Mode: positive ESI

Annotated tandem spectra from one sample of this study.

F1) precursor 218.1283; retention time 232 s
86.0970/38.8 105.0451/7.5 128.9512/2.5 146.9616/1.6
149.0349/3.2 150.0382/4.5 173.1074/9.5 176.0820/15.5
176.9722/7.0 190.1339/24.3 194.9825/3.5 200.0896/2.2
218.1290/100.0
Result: C12H16N3O+; most likely C12H15N3O as [M+H]+. No structure assigned.
Peak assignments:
86.0970 C5H12N+
105.0451 C6H5N2+
173.1074 C11H13N2+ (CH3NO lost)
176.0820 C9H10N3O+ (C3H6 lost)
190.1339 C11H16N3+ (CO lost)
218.1290 C12H16N3O+ precursor
Chance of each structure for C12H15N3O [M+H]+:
15% 4-methyl-4-propan-2-yl-2-pyridin-2-yl-1H-imidazol-5-one, CC(C)C1(C)NC(c2ccccn2)=NC1=O (in silico)
85% something else

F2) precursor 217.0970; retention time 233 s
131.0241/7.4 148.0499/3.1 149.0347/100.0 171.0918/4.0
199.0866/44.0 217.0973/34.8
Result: The ion is C12H13N2O2+.
Peak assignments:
149.0347 C7H5N2O2+ (C5H8 lost)
199.0866 C12H11N2O+ (H2O lost)
217.0973 C12H13N2O2+ precursor

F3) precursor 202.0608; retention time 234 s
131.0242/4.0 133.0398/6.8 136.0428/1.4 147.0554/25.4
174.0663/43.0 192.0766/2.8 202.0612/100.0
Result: The ion is C10H8N3O2+.
Peak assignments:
133.0398 C7H5N2O+ (C3H3NO lost)
147.0554 C8H7N2O+ (C2HNO lost)
174.0663 C9H8N3O+ (CO lost)
202.0612 C10H8N3O2+ precursor

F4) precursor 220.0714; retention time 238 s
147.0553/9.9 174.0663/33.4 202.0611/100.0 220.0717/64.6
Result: C10H10N3O3+; most likely C10H9N3O3 as [M+H]+. No structure assigned.
Peak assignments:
147.0553 C8H7N2O+ (C2H3NO2 lost)
174.0663 C9H8N3O+ (CH2O2 lost)
202.0611 C10H8N3O2+ (H2O lost)
220.0717 C10H10N3O3+ precursor

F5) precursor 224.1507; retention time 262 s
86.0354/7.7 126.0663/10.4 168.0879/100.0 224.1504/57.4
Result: C10H18N5O+; most likely C10H17N5O as [M+H]+. No structure assigned.
Peak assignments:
126.0663 C5H8N3O+ (C5H10N2 lost)
168.0879 C6H10N5O+ (C4H8 lost)
224.1504 C10H18N5O+ precursor
Chance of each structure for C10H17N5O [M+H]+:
49% CC(C)(C)Nc1nc(NC2CC2)nc(=O)[nH]1
4% C=CCOc1nc(N)nc(NC(C)(C)C)n1 (in silico)
47% something else

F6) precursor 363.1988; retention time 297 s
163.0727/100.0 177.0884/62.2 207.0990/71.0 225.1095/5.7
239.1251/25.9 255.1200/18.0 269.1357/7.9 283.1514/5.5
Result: C13H27N6O6+; most likely C13H26N6O6 as [M+H]+. No structure assigned.
Peak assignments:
207.0990 C7H15N2O5+
225.1095 C7H17N2O6+
239.1251 C8H19N2O6+
269.1357 C10H17N6O3+ (C3H10O3 lost)
283.1514 C11H19N6O3+ (C2H8O3 lost)
Chance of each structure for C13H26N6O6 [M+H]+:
46% COCN(CO)c1nc(N(CO)COC)nc(N(COC)COC)n1
23% COCN(COC)c1nc(N(CO)CO)nc(N(COC)COC)n1
31% something else

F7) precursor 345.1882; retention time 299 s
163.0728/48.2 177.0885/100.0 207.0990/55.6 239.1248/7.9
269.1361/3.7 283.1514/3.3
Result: The ion is C13H25N6O5+. This ion alone may not settle the call.
Peak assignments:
207.0990 C7H15N2O5+

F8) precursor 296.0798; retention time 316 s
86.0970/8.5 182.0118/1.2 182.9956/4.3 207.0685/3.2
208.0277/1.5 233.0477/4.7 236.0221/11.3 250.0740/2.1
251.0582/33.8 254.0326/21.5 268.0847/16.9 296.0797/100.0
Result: C13H15ClN3O3+; most likely C13H14ClN3O3 as [M+H]+. No structure assigned. Likely class: Carboxylic acids and derivatives.
Peak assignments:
86.0970 C5H12N+
182.9956 C7H4ClN2O2+
207.0685 C11H12ClN2+ (C2H3NO3 lost)
208.0277 C9H7ClN3O+ (C4H8O2 lost)
233.0477 C12H10ClN2O+ (CH5NO2 lost)
236.0221 C10H7ClN3O2+ (C3H8O lost)
251.0582 C12H12ClN2O2+ (CH3NO lost)
254.0326 C10H9ClN3O3+ (C3H6 lost)
268.0847 C12H15ClN3O2+ (CO lost)
296.0797 C13H15ClN3O3+ precursor
Chance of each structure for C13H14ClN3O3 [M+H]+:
6% CC(C)C1(C)N=C(c2nccc(Cl)c2C(=O)O)NC1=O
4% CC(C)C1(C)N=C(c2nc(Cl)ccc2C(=O)O)NC1=O
90% something else

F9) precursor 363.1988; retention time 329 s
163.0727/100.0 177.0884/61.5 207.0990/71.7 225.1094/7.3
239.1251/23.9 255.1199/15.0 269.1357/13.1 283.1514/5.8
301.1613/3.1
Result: C13H27N6O6+; most likely C13H26N6O6 as [M+H]+. No structure assigned. Likely class: Organonitrogen compounds.
Peak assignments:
207.0990 C7H15N2O5+
225.1094 C7H17N2O6+
239.1251 C8H19N2O6+
269.1357 C10H17N6O3+ (C3H10O3 lost)
283.1514 C11H19N6O3+ (C2H8O3 lost)
Chance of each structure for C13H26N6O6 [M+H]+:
46% COCN(CO)c1nc(N(CO)COC)nc(N(COC)COC)n1
23% COCN(COC)c1nc(N(CO)CO)nc(N(COC)COC)n1
31% something else

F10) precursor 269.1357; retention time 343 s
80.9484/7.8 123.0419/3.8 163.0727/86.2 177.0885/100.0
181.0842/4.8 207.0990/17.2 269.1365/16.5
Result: Unknown.

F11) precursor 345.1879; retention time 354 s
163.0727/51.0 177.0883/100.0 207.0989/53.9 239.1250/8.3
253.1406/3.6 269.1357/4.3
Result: The ion is C13H25N6O5+. This ion alone may not settle the call.
Peak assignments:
207.0989 C7H15N2O5+
239.1250 C9H15N6O2+
269.1357 C10H17N6O3+ (C3H8O2 lost)

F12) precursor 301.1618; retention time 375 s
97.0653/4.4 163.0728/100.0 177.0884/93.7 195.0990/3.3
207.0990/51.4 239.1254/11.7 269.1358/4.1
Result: C11H21N6O4+; most likely C11H20N6O4 as [M+H]+. No structure assigned.
Peak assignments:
97.0653 C6H9O+
177.0884 C6H13N2O4+
207.0990 C8H11N6O+ (C3H10O3 lost)
239.1254 C9H15N6O2+ (C2H6O2 lost)
269.1358 C10H17N6O3+ (CH4O lost)
Chance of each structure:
18% COCNc1nc(N(CO)COC)nc(N(CO)COC)n1 as [M+H-H2O]+
7% COCNc1nc(NC(C)=O)nc(N(COC)COC)n1 as [M+H]+
6% COCN(CO)c1nc(NCO)nc(N(COC)COC)n1 as [M+H-H2O]+
4% COCNc1nc(N(C)COC)nc(N(C=O)COC)n1 as [M+H]+
65% something else

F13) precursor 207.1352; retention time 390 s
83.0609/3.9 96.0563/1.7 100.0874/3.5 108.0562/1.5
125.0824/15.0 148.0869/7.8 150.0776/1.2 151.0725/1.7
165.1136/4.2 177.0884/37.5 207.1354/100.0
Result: C9H15N6+; most likely C9H14N6 as [M+H]+. No structure assigned. Likely class: Triazines.
Peak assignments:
83.0609 C4H7N2+
96.0563 C4H6N3+
100.0874 C4H10N3+
125.0824 C5H9N4+ (C4H6N2 lost)
148.0869 C8H10N3+ (CH5N3 lost)
165.1136 C8H13N4+ (CH2N2 lost)
177.0884 C7H9N6+ (C2H6 lost)
207.1354 C9H15N6+ precursor
Chance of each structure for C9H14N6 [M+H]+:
48% 2-N,4-N-dicyclopropyl-1,3,5-triazine-2,4,6-triamine, Nc1nc(NC2CC2)nc(NC2CC2)n1
5% 2-N,4-N-bis(prop-1-enyl)-1,3,5-triazine-2,4,6-triamine, CC=CNc1nc(N)nc(NC=CC)n1
47% something else

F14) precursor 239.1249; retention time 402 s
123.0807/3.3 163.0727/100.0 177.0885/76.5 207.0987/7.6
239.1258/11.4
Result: Not annotated.

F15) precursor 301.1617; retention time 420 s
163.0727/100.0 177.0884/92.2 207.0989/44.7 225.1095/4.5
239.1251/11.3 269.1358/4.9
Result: C11H21N6O4+; most likely C11H20N6O4 as [M+H]+. No structure assigned.
Peak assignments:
177.0884 C6H13N2O4+
207.0989 C8H11N6O+ (C3H10O3 lost)
225.1095 C8H13N6O2+ (C3H8O2 lost)
239.1251 C9H15N6O2+ (C2H6O2 lost)
269.1358 C10H17N6O3+ (CH4O lost)
Chance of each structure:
18% COCNc1nc(N(CO)COC)nc(N(CO)COC)n1 as [M+H-H2O]+
7% COCNc1nc(NC(C)=O)nc(N(COC)COC)n1 as [M+H]+
6% COCN(CO)c1nc(NCO)nc(N(COC)COC)n1 as [M+H-H2O]+
4% COCNc1nc(N(C)COC)nc(N(C=O)COC)n1 as [M+H]+
65% something else

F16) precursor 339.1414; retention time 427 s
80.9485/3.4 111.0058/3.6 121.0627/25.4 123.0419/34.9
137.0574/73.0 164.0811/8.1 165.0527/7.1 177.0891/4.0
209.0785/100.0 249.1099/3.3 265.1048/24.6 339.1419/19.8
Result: C15H24NaO7+; most likely C15H24O7 as [M+Na]+. No structure assigned.
Peak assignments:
121.0627 C6H10NaO+
123.0419 C5H8NaO2+
137.0574 C6H10NaO2+
165.0527 C7H10NaO3+
177.0891 C9H14NaO2+
209.0785 C9H14NaO4+
265.1048 C12H18NaO5+ (C3H6O2 lost)
339.1419 C15H24NaO7+ precursor

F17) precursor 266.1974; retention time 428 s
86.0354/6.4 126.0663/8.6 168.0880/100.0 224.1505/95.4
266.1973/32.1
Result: C13H24N5O+; most likely C13H23N5O as [M+H]+. No structure assigned.
Peak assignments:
126.0663 C5H8N3O+
168.0880 C6H10N5O+ (C7H14 lost)
224.1505 C10H18N5O+ (C3H6 lost)
266.1973 C13H24N5O+ precursor

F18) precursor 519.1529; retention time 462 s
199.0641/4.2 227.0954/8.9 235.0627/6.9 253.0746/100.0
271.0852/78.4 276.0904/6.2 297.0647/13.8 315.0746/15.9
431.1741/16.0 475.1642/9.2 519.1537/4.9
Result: The ion is best explained as C24H20FN8O5+.
Peak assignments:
199.0641 C7H8FN4O2+
227.0954 C9H12FN4O2+
253.0746 C10H10FN4O3+
276.0904 C12H11FN5O2+
431.1741 C22H20FN8O+ (C2O4 lost)
475.1642 C23H20FN8O3+ (CO2 lost)
519.1537 C24H20FN8O5+ precursor

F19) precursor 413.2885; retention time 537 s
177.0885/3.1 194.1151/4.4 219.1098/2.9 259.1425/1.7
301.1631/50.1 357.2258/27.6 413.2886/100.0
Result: Not annotated.

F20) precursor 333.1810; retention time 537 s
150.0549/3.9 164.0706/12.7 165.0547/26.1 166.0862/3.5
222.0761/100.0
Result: [M+H]+ of C18H24N2O4: Isoxaben, CCC(C)(CC)c1cc(NC(=O)c2c(OC)cccc2OC)on1. Likely class: Benzene and substituted derivatives.
Peak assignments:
164.0706 C9H10NO2+
165.0547 C9H9O3+ (piece *C(=O)c1c(OC)cccc1OC)
222.0761 C11H12NO4+
Chance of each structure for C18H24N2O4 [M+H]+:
90% Isoxaben, CCC(C)(CC)c1cc(NC(=O)c2c(OC)cccc2OC)on1
10% something else

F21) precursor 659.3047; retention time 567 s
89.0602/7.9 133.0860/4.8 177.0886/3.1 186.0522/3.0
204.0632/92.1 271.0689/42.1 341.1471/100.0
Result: C34H44N4NaO8+; most likely C17H22N2O4 as [2M+Na]+. No structure assigned. This ion alone may not settle the call.
Peak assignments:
341.1471 C14H21N4O6+

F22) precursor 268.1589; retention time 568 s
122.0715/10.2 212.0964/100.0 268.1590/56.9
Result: C12H22N5S+; most likely C12H21N5S as [M+H]+. No structure assigned.
Peak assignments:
122.0715 C6H8N3+
212.0964 C8H14N5S+ (C4H8 lost)
268.1590 C12H22N5S+ precursor
Chance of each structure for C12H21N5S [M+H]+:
15% CSc1nc(NC2CC2)nc(N(C)C(C)(C)C)n1 (in silico)
5% CSc1nc(NC(C)(C)C)nc(N(C)C2CC2)n1 (in silico)
80% something else

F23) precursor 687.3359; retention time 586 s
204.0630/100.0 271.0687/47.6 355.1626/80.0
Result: The ion is C36H48N4NaO8+.
Peak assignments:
271.0687 C9H11N4O6+
355.1626 C15H23N4O6+

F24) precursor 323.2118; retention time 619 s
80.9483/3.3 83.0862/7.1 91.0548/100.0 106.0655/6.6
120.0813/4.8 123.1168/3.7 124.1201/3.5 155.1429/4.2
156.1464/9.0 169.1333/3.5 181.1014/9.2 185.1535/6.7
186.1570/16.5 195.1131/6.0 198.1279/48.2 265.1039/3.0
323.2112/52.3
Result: C21H27N2O+; most likely C21H26N2O as [M+H]+. No structure assigned.
Peak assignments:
83.0862 C6H11+
91.0548 C7H7+
106.0655 C7H8N+
120.0813 C8H10N+
155.1429 C10H19O+
181.1014 C14H13+
198.1279 C14H16N+
323.2112 C21H27N2O+ precursor
Chance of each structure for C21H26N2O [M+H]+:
33% 3-Cyclohexyl-1,1-dibenzylurea, O=C(NC1CCCCC1)N(Cc1ccccc1)Cc1ccccc1
67% something else

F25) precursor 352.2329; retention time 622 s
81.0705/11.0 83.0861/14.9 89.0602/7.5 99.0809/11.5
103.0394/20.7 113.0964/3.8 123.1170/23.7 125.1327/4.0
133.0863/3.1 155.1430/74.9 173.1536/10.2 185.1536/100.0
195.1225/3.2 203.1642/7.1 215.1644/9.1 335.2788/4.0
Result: C16H34NO7+; most likely C16H30O7 as [M+NH4]+. No structure assigned.
Peak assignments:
81.0705 C6H9+
83.0861 C6H11+
89.0602 C4H9O2+
99.0809 C6H11O+
103.0394 C4H7O3+
123.1170 C9H15+
155.1430 C10H19O+
173.1536 C10H21O2+
185.1536 C11H21O2+
203.1642 C11H23O3+
215.1644 C12H23O3+

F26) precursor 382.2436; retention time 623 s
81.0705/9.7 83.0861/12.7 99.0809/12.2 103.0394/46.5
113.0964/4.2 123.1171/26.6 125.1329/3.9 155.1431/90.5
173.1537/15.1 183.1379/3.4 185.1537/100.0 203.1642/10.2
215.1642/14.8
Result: C17H36NO8+; most likely C17H32O8 as [M+NH4]+. No structure assigned.
Peak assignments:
81.0705 C6H9+
83.0861 C6H11+
99.0809 C6H11O+
103.0394 C4H7O3+
113.0964 C7H13O+
123.1171 C9H15+
155.1431 C10H19O+
173.1537 C10H21O2+
185.1537 C11H21O2+
203.1642 C11H23O3+
215.1642 C12H23O3+

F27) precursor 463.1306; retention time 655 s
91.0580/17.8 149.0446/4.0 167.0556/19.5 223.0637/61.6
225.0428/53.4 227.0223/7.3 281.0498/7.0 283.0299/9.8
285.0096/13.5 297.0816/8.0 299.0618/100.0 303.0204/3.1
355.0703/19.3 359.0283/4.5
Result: The ion is C23H22F3N2O3S+.
Peak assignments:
91.0580 C4H11S+
299.0618 C16H13NO3S+•
355.0703 C19H10F3N2O2+

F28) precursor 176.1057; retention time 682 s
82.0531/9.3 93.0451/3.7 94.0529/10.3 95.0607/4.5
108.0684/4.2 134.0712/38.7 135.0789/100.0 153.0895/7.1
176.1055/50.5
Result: No annotation.

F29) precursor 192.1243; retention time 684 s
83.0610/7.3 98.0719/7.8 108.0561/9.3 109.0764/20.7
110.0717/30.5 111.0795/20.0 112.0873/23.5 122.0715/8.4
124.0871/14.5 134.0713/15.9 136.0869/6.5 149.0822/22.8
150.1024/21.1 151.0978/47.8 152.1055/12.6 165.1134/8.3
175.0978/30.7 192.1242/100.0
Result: The ion is C9H14N5+.
Peak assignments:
83.0610 C4H7N2+
98.0719 C4H8N3+ (C5H6N2 lost)
108.0561 C5H6N3+ (C4H8N2 lost)
109.0764 C6H9N2+ (C3H5N3 lost)
110.0717 C5H8N3+ (C4H6N2 lost)
112.0873 C5H10N3+ (C4H4N2 lost)
122.0715 C6H8N3+ (C3H6N2 lost)
124.0871 C6H10N3+ (C3H4N2 lost)
134.0713 C7H8N3+ (C2H6N2 lost)
136.0869 C7H10N3+ (C2H4N2 lost)
149.0822 C7H9N4+ (C2H5N lost)
150.1024 C8H12N3+ (CH2N2 lost)
151.0978 C7H11N4+ (C2H3N lost)
152.1055 C7H12N4+•
165.1134 C8H13N4+ (HCN lost)
175.0978 C9H11N4+ (NH3 lost)
192.1242 C9H14N5+ precursor
